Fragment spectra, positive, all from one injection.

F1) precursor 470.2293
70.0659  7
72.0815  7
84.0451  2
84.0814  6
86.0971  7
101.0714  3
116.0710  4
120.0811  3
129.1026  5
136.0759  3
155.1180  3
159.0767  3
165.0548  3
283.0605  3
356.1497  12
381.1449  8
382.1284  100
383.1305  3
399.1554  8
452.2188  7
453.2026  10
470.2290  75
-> Ion C25H32N3O6+, likely [M+H]+ of C25H31N3O6; structure open. RT = 509 s.
Assigned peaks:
470.2290: precursor
453.2026: C25H29N2O6+ (loss of NH3)
452.2188: C25H30N3O5+ (loss of H2O)
399.1554: C21H23N2O6+ (loss of C4H9N)
382.1284: C21H20NO6+ (loss of C4H12N2)
381.1449: C21H21N2O5+ (loss of C4H11NO)
356.1497: C20H22NO5+
129.1026: C6H13N2O+
116.0710: C5H10NO2+
86.0971: C5H12N+
84.0814: C5H10N+
72.0815: C4H10N+
70.0659: C4H8N+

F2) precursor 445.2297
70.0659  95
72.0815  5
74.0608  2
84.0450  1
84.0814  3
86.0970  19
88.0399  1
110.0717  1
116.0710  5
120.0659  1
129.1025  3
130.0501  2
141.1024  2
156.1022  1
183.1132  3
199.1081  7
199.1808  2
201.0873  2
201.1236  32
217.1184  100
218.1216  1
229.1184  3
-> Ion C19H33N4O8+, likely [M+H]+ of C19H32N4O8; structure open. RT = 510 s.
Assigned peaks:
217.1184: C9H17N2O4+
201.1236: C9H17N2O3+
199.1081: C9H15N2O3+
116.0710: C5H10NO2+
86.0970: C5H12N+
72.0815: C4H10N+
70.0659: C4H8N+

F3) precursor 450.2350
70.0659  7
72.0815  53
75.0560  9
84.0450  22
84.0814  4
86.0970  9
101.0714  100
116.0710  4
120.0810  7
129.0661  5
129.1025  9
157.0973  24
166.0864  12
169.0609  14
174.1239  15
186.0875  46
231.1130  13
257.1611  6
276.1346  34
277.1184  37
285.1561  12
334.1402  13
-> Ion C21H32N5O6+, likely [M+H]+ of C21H31N5O6; structure open. RT = 511 s.
Chance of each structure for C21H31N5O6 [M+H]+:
CC(C)C(N)C(=O)NCC(=O)NC(CCC(N)=O)C(=O)NC(Cc1ccccc1)C(=O)O (in silico) 0.22
something else 0.78
Assigned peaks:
334.1402: C16H20N3O5+
285.1561: C12H21N4O4+
276.1346: C14H18N3O3+
257.1611: C11H21N4O3+
231.1130: C13H15N2O2+
186.0875: C7H12N3O3+
174.1239: C7H16N3O2+
169.0609: C7H9N2O3+
166.0864: C9H12NO2+
157.0973: C7H13N2O2+
129.1025: C6H13N2O+
129.0661: C5H9N2O2+
120.0810: C8H10N+
116.0710: C5H10NO2+
101.0714: C4H9N2O+
86.0970: C5H12N+
84.0814: C5H10N+
84.0450: C4H6NO+
75.0560: C2H7N2O+
72.0815: C4H10N+
70.0659: C4H8N+

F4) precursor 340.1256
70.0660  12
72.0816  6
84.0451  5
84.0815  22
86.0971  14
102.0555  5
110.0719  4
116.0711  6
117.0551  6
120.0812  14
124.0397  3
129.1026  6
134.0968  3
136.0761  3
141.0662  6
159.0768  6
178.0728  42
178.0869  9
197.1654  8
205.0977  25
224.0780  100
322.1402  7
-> Ion C13H18N5O6+, likely [M+H]+ of C13H17N5O6; structure open. RT = 514 s.
Chance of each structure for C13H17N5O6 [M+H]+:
CC(Nc1nc2c(ncn2C2CC(O)C(CO)O2)c(=O)[nH]1)C(=O)O 0.34
something else 0.66
Assigned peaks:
224.0780: C8H10N5O3+
205.0977: C11H13N2O2+
178.0869: C10H12NO2+
178.0728: C7H8N5O+
159.0768: C6H11N2O3+
141.0662: C6H9N2O2+
129.1026: C6H13N2O+
120.0812: C8H10N+
117.0551: C5H9O3+
116.0711: C5H10NO2+
102.0555: C4H8NO2+
86.0971: C5H12N+
84.0815: C5H10N+
84.0451: C4H6NO+
72.0816: C4H10N+
70.0660: C4H8N+

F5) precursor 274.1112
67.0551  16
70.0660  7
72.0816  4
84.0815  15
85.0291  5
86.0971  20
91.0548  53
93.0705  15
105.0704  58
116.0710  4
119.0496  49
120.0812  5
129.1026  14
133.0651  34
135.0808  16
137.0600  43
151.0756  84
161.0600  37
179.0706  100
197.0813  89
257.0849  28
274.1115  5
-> Tentative composition C12H20NO4S+. RT = 515 s.
Assigned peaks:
274.1115: precursor
257.0849: C12H17O4S+ (loss of NH3)
197.0813: C10H13O4+ (loss of C2H7NS)
179.0706: C10H11O3+ (loss of C2H9NOS)
161.0600: C10H9O2+
151.0756: C9H11O2+
137.0600: C8H9O2+
135.0808: C9H11O+
133.0651: C9H9O+
119.0496: C8H7O+
105.0704: C8H9+
93.0705: C7H9+
91.0548: C7H7+
85.0291: C4H5O2+
67.0551: C5H7+

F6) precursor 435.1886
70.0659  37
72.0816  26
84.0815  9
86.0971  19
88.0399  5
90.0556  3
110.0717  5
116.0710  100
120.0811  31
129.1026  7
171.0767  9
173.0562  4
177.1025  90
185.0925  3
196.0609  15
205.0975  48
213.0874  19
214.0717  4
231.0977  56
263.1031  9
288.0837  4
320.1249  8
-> Ion C20H27N4O7+, likely [M+H]+ of C20H26N4O7; structure open. RT = 515 s.
Chance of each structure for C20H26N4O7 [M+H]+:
NCC(=O)NC(Cc1ccccc1)C(=O)NC(CC(=O)O)C(=O)N1CCCC1C(=O)O (in silico) 0.22
something else 0.78
Assigned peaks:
320.1249: C15H18N3O5+
263.1031: C13H15N2O4+
231.0977: C9H15N2O5+
213.0874: C9H13N2O4+
205.0975: C11H13N2O2+
196.0609: C9H10NO4+
177.1025: C10H13N2O+
171.0767: C7H11N2O3+
129.1026: C6H13N2O+
120.0811: C8H10N+
116.0710: C5H10NO2+
110.0717: C5H8N3+
88.0399: C3H6NO2+
86.0971: C5H12N+
84.0815: C5H10N+
72.0816: C4H10N+
70.0659: C4H8N+

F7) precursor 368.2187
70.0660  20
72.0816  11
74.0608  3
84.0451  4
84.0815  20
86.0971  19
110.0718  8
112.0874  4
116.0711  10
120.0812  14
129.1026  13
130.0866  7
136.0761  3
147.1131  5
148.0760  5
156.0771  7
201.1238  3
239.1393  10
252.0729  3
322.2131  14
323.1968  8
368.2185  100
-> Tentative composition C18H30N3O5+. RT = 516 s.
Assigned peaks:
368.2185: precursor
323.1968: C17H27N2O4+ (loss of CH3NO)
322.2131: C17H28N3O3+ (loss of CH2O2)
239.1393: C12H19N2O3+
201.1238: C9H17N2O3+
156.0771: C6H10N3O2+
148.0760: C9H10NO+
147.1131: C6H15N2O2+
136.0761: C8H10NO+
130.0866: C6H12NO2+
129.1026: C6H13N2O+
120.0812: C8H10N+
116.0711: C5H10NO2+
112.0874: C5H10N3+
110.0718: C5H8N3+
86.0971: C5H12N+
84.0815: C5H10N+
84.0451: C4H6NO+
74.0608: C3H8NO+
72.0816: C4H10N+
70.0660: C4H8N+

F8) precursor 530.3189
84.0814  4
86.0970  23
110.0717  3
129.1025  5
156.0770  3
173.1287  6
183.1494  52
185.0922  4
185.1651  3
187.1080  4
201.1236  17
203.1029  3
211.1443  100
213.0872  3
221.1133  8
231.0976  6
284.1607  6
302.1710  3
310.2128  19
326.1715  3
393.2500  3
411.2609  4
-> Ion C24H44N5O8+, likely [M+H]+ of C24H43N5O8; structure open. RT = 517 s.
Assigned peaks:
310.2128: C16H28N3O3+
284.1607: C13H22N3O4+
221.1133: C8H17N2O5+
211.1443: C11H19N2O2+
201.1236: C9H17N2O3+
183.1494: C10H19N2O+
173.1287: C8H17N2O2+
129.1025: C6H13N2O+
86.0970: C5H12N+
84.0814: C5H10N+

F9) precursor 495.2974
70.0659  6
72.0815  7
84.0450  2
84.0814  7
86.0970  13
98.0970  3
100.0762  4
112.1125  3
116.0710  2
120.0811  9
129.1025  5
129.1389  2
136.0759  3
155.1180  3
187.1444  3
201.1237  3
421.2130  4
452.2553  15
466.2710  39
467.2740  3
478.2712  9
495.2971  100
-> Ion C28H39N4O4+, likely [M+H]+ of C28H38N4O4; structure open. RT = 519 s.
Chance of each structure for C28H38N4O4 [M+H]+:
O=C1CC2NCCCNCCCCN(CCCN1)C(=O)CCc1ccc(O)c(c1)Oc1ccc2cc1 (in silico) 0.11
O=C1CC(c2ccc(O)cc2)NCCCNCCCCN(C(=O)C=Cc2ccc(O)cc2)CCCN1 0.04
O=C1CC2NCCCNCCCCN(CCCN1)C(=O)C(Cc1ccc(O)cc1)c1cc2ccc1O (in silico) 0.03
something else 0.82
Assigned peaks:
495.2971: precursor
478.2712: C28H36N3O4+ (loss of NH3)
466.2710: C27H36N3O4+ (loss of CH3N)
452.2553: C26H34N3O4+ (loss of C2H5N)
421.2130: C25H29N2O4+ (loss of C3H10N2)
201.1237: C9H17N2O3+
187.1444: C9H19N2O2+
155.1180: C8H15N2O+
136.0759: C8H10NO+
129.1389: C7H17N2+
129.1025: C6H13N2O+
120.0811: C8H10N+
116.0710: C5H10NO2+
112.1125: C7H14N+
100.0762: C5H10NO+
98.0970: C6H12N+
86.0970: C5H12N+
84.0814: C5H10N+
84.0450: C4H6NO+
72.0815: C4H10N+
70.0659: C4H8N+

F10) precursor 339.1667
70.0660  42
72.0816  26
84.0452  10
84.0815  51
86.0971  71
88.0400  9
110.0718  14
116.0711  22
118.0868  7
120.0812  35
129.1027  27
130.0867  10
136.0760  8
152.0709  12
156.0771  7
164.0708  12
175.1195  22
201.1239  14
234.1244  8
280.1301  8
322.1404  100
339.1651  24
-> Composition C15H23N4O5+; not identified further. RT = 520 s.
Assigned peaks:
339.1651: precursor
322.1404: C15H20N3O5+ (loss of NH3)
280.1301: C13H18N3O4+ (loss of C2H5NO)
234.1244: C12H16N3O2+
201.1239: C9H17N2O3+
175.1195: C6H15N4O2+
164.0708: C9H10NO2+
156.0771: C6H10N3O2+
152.0709: C8H10NO2+
136.0760: C8H10NO+
130.0867: C6H12NO2+
129.1027: C6H13N2O+
120.0812: C8H10N+
118.0868: C5H12NO2+
116.0711: C5H10NO2+
110.0718: C5H8N3+
88.0400: C3H6NO2+
86.0971: C5H12N+
84.0815: C5H10N+
84.0452: C4H6NO+
72.0816: C4H10N+
70.0660: C4H8N+

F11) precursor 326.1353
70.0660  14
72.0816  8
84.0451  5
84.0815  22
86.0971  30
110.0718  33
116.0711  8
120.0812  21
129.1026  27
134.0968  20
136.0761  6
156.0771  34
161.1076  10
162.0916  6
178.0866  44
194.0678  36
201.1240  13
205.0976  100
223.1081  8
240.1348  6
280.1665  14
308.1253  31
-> Tentative composition C14H20N3O6+. RT = 520 s.
Assigned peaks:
308.1253: C14H18N3O5+ (loss of H2O)
240.1348: C11H18N3O3+ (loss of C3H2O3)
223.1081: C11H15N2O3+
205.0976: C11H13N2O2+
201.1240: C9H17N2O3+
194.0678: C6H12NO6+
178.0866: C10H12NO2+
162.0916: C10H12NO+
161.1076: C10H13N2+
156.0771: C6H10N3O2+
136.0761: C8H10NO+
134.0968: C9H12N+
129.1026: C6H13N2O+
120.0812: C8H10N+
116.0711: C5H10NO2+
110.0718: C5H8N3+
86.0971: C5H12N+
84.0815: C5H10N+
84.0451: C4H6NO+
72.0816: C4H10N+
70.0660: C4H8N+

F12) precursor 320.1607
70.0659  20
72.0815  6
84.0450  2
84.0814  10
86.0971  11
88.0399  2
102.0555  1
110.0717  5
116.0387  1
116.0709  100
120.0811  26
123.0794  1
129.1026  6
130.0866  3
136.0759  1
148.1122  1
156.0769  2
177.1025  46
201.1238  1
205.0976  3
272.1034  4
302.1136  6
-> Ion C16H22N3O4+, likely [M+H]+ of C16H21N3O4; structure open. RT = 523 s.
Chance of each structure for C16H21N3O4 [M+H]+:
Gly-Phe-Pro, NCC(=O)NC(Cc1ccccc1)C(=O)N1CCCC1C(=O)O 0.58
something else 0.42
Assigned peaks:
272.1034: C14H14N3O3+ (loss of C2H8O)
177.1025: C10H13N2O+
129.1026: C6H13N2O+
120.0811: C8H10N+
116.0709: C5H10NO2+
110.0717: C5H8N3+
86.0971: C5H12N+
84.0814: C5H10N+
72.0815: C4H10N+
70.0659: C4H8N+

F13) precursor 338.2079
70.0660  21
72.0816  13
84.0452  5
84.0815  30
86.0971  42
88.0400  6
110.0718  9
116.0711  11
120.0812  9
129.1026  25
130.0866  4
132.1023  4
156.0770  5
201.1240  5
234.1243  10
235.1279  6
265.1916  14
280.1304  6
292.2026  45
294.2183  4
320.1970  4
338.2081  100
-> Composition C17H28N3O4+; not identified further. Possibly formed in the source. RT = 523 s.
Assigned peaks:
338.2081: precursor
320.1970: C17H26N3O3+ (loss of H2O)
294.2183: C16H28N3O2+ (loss of CO2)
292.2026: C16H26N3O2+ (loss of CH2O2)
280.1304: C13H18N3O4+ (loss of C4H10)
265.1916: C15H25N2O2+ (loss of C2H3NO2)
234.1243: C12H16N3O2+
201.1240: C9H17N2O3+
156.0770: C6H10N3O2+
132.1023: C6H14NO2+
130.0866: C6H12NO2+
129.1026: C6H13N2O+
120.0812: C8H10N+
116.0711: C5H10NO2+
110.0718: C5H8N3+
88.0400: C3H6NO2+
86.0971: C5H12N+
84.0815: C5H10N+
84.0452: C4H6NO+
72.0816: C4H10N+
70.0660: C4H8N+

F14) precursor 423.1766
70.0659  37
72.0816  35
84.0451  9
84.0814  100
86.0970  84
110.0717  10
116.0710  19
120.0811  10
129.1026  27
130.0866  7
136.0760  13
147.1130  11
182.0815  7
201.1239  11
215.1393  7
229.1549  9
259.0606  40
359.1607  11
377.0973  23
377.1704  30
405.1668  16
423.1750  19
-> Formula C20H26N2O8 ([M+H]+), rings plus double bonds: 9. No structure assigned. RT = 524 s.
Assigned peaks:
423.1750: precursor
405.1668: C20H25N2O7+ (loss of H2O)
377.1704: C19H25N2O6+ (loss of CH2O2)
359.1607: C19H23N2O5+ (loss of CH2O2 + H2O)
259.0606: C14H11O5+
229.1549: C11H21N2O3+
215.1393: C10H19N2O3+
201.1239: C9H17N2O3+
182.0815: C9H12NO3+
147.1130: C6H15N2O2+
136.0760: C8H10NO+
130.0866: C6H12NO2+
129.1026: C6H13N2O+
120.0811: C8H10N+
116.0710: C5H10NO2+
86.0970: C5H12N+
84.0814: C5H10N+
84.0451: C4H6NO+
72.0816: C4H10N+
70.0659: C4H8N+

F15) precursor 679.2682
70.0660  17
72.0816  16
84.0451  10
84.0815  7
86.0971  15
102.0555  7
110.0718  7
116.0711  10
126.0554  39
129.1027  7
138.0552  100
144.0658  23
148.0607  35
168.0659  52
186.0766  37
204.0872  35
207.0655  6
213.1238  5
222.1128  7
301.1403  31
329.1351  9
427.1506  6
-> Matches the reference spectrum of (NAG)(anNAM)-Ae. Formula C27H42N4O16, ion [M+H]+, structure CC(=O)NC1C(OC2C3COC(O3)C(NC(C)=O)C2OC(C)C(=O)NC(C)C(=O)NC(CCC(=O)O)C(=O)O)OC(CO)C(O)C1O. RT = 525 s.
Assigned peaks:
301.1403: C13H21N2O6+
204.0872: C8H14NO5+ HexNAc oxonium
186.0766: C8H12NO4+
168.0659: C8H10NO3+
148.0607: C5H10NO4+
144.0658: C6H10NO3+
138.0552: C7H8NO2+
129.1027: C6H13N2O+
126.0554: C6H8NO2+
116.0711: C5H10NO2+
102.0555: C4H8NO2+
84.0815: C5H10N+
84.0451: C4H6NO+
72.0816: C4H10N+

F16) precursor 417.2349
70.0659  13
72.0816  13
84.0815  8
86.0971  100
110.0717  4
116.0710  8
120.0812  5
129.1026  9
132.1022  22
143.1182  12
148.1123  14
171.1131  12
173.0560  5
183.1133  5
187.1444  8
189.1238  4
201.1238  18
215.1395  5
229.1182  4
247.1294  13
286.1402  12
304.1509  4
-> Ion C18H33N4O7+, likely [M+H]+ of C18H32N4O7; structure open. RT = 526 s.
Assigned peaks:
286.1402: C12H20N3O5+
247.1294: C10H19N2O5+
229.1182: C10H17N2O4+
215.1395: C10H19N2O3+
201.1238: C9H17N2O3+
187.1444: C9H19N2O2+
183.1133: C9H15N2O2+
173.0560: C6H9N2O4+
171.1131: C8H15N2O2+
148.1123: C10H14N+
143.1182: C7H15N2O+
132.1022: C6H14NO2+
129.1026: C6H13N2O+
120.0812: C8H10N+
116.0710: C5H10NO2+
86.0971: C5H12N+
84.0815: C5H10N+
72.0816: C4H10N+
70.0659: C4H8N+

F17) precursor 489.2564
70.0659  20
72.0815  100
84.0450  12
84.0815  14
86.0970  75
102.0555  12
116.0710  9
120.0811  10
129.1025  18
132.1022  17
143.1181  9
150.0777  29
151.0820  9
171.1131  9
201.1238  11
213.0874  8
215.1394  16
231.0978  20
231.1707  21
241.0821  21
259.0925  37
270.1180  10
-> Ion C21H37N4O9+, likely [M+H]+ of C21H36N4O9; structure open. RT = 527 s.
Assigned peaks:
259.0925: C10H15N2O6+
241.0821: C10H13N2O5+
231.1707: C11H23N2O3+
231.0978: C9H15N2O5+
215.1394: C10H19N2O3+
213.0874: C9H13N2O4+
201.1238: C9H17N2O3+
171.1131: C8H15N2O2+
150.0777: C5H12NO4+
143.1181: C7H15N2O+
132.1022: C6H14NO2+
129.1025: C6H13N2O+
120.0811: C8H10N+
116.0710: C5H10NO2+
102.0555: C4H8NO2+
86.0970: C5H12N+
84.0815: C5H10N+
84.0450: C4H6NO+
72.0815: C4H10N+
70.0659: C4H8N+

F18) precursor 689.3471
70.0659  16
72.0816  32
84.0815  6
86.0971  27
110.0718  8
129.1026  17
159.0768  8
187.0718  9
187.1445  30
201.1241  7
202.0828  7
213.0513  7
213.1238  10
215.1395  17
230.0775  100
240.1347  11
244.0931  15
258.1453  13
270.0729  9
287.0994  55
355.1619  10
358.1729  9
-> Ion C28H49N8O12+, likely [M+H]+ of C28H48N8O12; structure open. RT = 527 s.
Assigned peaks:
270.0729: C10H12N3O6+
258.1453: C11H20N3O4+
244.0931: C9H14N3O5+
240.1347: C11H18N3O3+
230.0775: C8H12N3O5+
215.1395: C10H19N2O3+
213.1238: C10H17N2O3+
213.0513: C8H9N2O5+
202.0828: C7H12N3O4+
201.1241: C9H17N2O3+
187.1445: C9H19N2O2+
187.0718: C7H11N2O4+
159.0768: C6H11N2O3+
129.1026: C6H13N2O+
110.0718: C5H8N3+
86.0971: C5H12N+
84.0815: C5H10N+
72.0816: C4H10N+
70.0659: C4H8N+

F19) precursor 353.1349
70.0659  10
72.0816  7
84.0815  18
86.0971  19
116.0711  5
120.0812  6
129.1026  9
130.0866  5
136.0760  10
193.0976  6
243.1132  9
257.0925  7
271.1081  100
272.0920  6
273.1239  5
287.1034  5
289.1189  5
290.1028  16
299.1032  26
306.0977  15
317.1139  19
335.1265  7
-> Composition C16H21N2O7+; not identified further. RT = 528 s.
Assigned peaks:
335.1265: C16H19N2O6+ (loss of H2O)
317.1139: C16H17N2O5+ (loss of 2 H2O)
306.0977: C15H16NO6+ (loss of CH5NO)
299.1032: C16H15N2O4+ (loss of 3 H2O)
290.1028: C15H16NO5+ (loss of CH5NO2)
289.1189: C15H17N2O4+ (loss of CH2O2 + H2O)
287.1034: C15H15N2O4+ (loss of CH6O3)
273.1239: C15H17N2O3+ (loss of CH4O4)
272.0920: C15H14NO4+ (loss of CH7NO3)
271.1081: C15H15N2O3+ (loss of CH6O4)
257.0925: C14H13N2O3+ (loss of C2H8O4)
243.1132: C14H15N2O2+
193.0976: C10H13N2O2+
136.0760: C8H10NO+
130.0866: C6H12NO2+
129.1026: C6H13N2O+
120.0812: C8H10N+
116.0711: C5H10NO2+
86.0971: C5H12N+
84.0815: C5H10N+
72.0816: C4H10N+
70.0659: C4H8N+

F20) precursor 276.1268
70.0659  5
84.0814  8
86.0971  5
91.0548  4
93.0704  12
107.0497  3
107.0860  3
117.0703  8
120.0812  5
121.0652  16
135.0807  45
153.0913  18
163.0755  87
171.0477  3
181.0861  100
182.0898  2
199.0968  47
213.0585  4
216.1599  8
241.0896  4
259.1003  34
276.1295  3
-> Composition C12H22NO4S+; not identified further. RT = 529 s.
Assigned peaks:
276.1295: precursor
259.1003: C12H19O4S+ (loss of NH3)
216.1599: C11H22NO3+ (loss of COS)
213.0585: C10H13O3S+ (loss of C2H9NO)
199.0968: C10H15O4+ (loss of C2H7NS)
181.0861: C10H13O3+ (loss of C2H9NOS)
163.0755: C10H11O2+
153.0913: C9H13O2+
135.0807: C9H11O+
121.0652: C8H9O+
117.0703: C9H9+
93.0704: C7H9+
91.0548: C7H7+

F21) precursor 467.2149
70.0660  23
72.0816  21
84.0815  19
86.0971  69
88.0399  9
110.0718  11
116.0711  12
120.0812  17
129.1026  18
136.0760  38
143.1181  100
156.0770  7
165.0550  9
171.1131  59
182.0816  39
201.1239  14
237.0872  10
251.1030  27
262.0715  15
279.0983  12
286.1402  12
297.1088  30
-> Ion C21H31N4O8+, likely [M+H]+ of C21H30N4O8; structure open. RT = 529 s.
Chance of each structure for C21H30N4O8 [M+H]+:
CCC(C)C(N)C(=O)NCC(=O)NC(CC(=O)O)C(=O)NC(Cc1ccc(O)cc1)C(=O)O (in silico) 0.17
something else 0.83
Assigned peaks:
297.1088: C13H17N2O6+
286.1402: C12H20N3O5+
279.0983: C13H15N2O5+
262.0715: C13H12NO5+
251.1030: C12H15N2O4+
237.0872: C11H13N2O4+
201.1239: C9H17N2O3+
182.0816: C9H12NO3+
171.1131: C8H15N2O2+
165.0550: C9H9O3+
156.0770: C6H10N3O2+
143.1181: C7H15N2O+
136.0760: C8H10NO+
129.1026: C6H13N2O+
120.0812: C8H10N+
116.0711: C5H10NO2+
110.0718: C5H8N3+
88.0399: C3H6NO2+
86.0971: C5H12N+
84.0815: C5H10N+
72.0816: C4H10N+
70.0660: C4H8N+

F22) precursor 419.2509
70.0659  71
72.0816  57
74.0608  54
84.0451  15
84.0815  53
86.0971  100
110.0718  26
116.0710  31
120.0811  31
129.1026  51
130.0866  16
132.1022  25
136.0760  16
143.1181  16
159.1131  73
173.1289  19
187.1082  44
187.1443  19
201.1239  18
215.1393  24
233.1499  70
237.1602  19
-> Ion C18H35N4O7+, likely [M+H]+ of C18H34N4O7; structure open. RT = 529 s.
Assigned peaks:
237.1602: C13H21N2O2+
233.1499: C10H21N2O4+
215.1393: C10H19N2O3+
201.1239: C9H17N2O3+
187.1443: C9H19N2O2+
187.1082: C8H15N2O3+
173.1289: C8H17N2O2+
159.1131: C7H15N2O2+
143.1181: C7H15N2O+
136.0760: C8H10NO+
132.1022: C6H14NO2+
130.0866: C6H12NO2+
129.1026: C6H13N2O+
120.0811: C8H10N+
116.0710: C5H10NO2+
110.0718: C5H8N3+
86.0971: C5H12N+
84.0815: C5H10N+
84.0451: C4H6NO+
74.0608: C3H8NO+
72.0816: C4H10N+
70.0659: C4H8N+

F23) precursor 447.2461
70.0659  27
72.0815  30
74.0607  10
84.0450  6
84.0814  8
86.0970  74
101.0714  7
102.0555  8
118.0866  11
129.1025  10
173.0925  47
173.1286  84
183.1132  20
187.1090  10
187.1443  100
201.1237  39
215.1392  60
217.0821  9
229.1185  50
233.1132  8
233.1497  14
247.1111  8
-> Ion C19H35N4O8+, likely [M+H]+ of C19H34N4O8; structure open. RT = 529 s.
Assigned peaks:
233.1497: C10H21N2O4+
233.1132: C9H17N2O5+
229.1185: C10H17N2O4+
217.0821: C8H13N2O5+
215.1392: C10H19N2O3+
201.1237: C9H17N2O3+
187.1443: C9H19N2O2+
187.1090: C8H15N2O3+
183.1132: C9H15N2O2+
173.1286: C8H17N2O2+
173.0925: C7H13N2O3+
129.1025: C6H13N2O+
118.0866: C5H12NO2+
102.0555: C4H8NO2+
101.0714: C4H9N2O+
86.0970: C5H12N+
84.0814: C5H10N+
84.0450: C4H6NO+
74.0607: C3H8NO+
72.0815: C4H10N+
70.0659: C4H8N+

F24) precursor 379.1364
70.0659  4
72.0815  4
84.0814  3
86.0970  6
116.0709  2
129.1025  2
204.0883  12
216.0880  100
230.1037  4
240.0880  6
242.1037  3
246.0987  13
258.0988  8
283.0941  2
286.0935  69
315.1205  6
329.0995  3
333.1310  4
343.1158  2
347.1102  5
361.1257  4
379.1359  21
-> Ion C15H19N6O6+, likely [M+H]+ of C15H18N6O6; structure open. RT = 530 s.
Chance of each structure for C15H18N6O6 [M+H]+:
COC(=O)NC(C(=O)O)C(O)Cc1c(C)nc2n(C)c3nc[nH]c3c(=O)n12 (in silico) 0.22
something else 0.78
Assigned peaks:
379.1359: precursor
361.1257: C15H17N6O5+ (loss of H2O)
347.1102: C14H15N6O5+ (loss of CH4O)
333.1310: C14H17N6O4+ (loss of CH2O2)
315.1205: C14H15N6O3+ (loss of CH2O2 + H2O)
286.0935: C13H12N5O3+ (loss of C2H7NO3)
86.0970: C5H12N+
70.0659: C4H8N+

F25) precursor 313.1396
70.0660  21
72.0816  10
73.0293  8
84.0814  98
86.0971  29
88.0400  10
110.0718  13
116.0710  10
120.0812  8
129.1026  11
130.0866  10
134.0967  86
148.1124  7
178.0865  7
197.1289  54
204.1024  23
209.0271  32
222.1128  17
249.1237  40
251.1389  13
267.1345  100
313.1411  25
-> Tentative composition C14H21N2O6+. RT = 530 s.
Chance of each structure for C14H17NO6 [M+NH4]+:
2-[[(1R)-1-carboxy-2-phenylethyl]amino]pentanedioic acid, O=C(O)CCC(NC(Cc1ccccc1)C(=O)O)C(=O)O 0.12
something else 0.88
Assigned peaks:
313.1411: precursor
267.1345: C13H19N2O4+ (loss of CH2O2)
251.1389: C13H19N2O3+ (loss of CH2O3)
249.1237: C13H17N2O3+ (loss of CH2O2 + H2O)
222.1128: C12H16NO3+ (loss of C2H5NO3)
204.1024: C12H14NO2+
197.1289: C10H17N2O2+
178.0865: C10H12NO2+
148.1124: C10H14N+
134.0967: C9H12N+
130.0866: C6H12NO2+
129.1026: C6H13N2O+
120.0812: C8H10N+
116.0710: C5H10NO2+
88.0400: C3H6NO2+
86.0971: C5H12N+
84.0814: C5H10N+
73.0293: C3H5O2+
72.0816: C4H10N+
70.0660: C4H8N+

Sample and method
Source: Mus musculus
Mass spectrometer: Q-Exactive
Study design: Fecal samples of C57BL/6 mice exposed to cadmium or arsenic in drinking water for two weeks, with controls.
Sample: material: feces; strain: C57BL/6; time: 2 weeks exposure; method: nanoLC Q-Exactive positive DDA; medium: drinking water
Data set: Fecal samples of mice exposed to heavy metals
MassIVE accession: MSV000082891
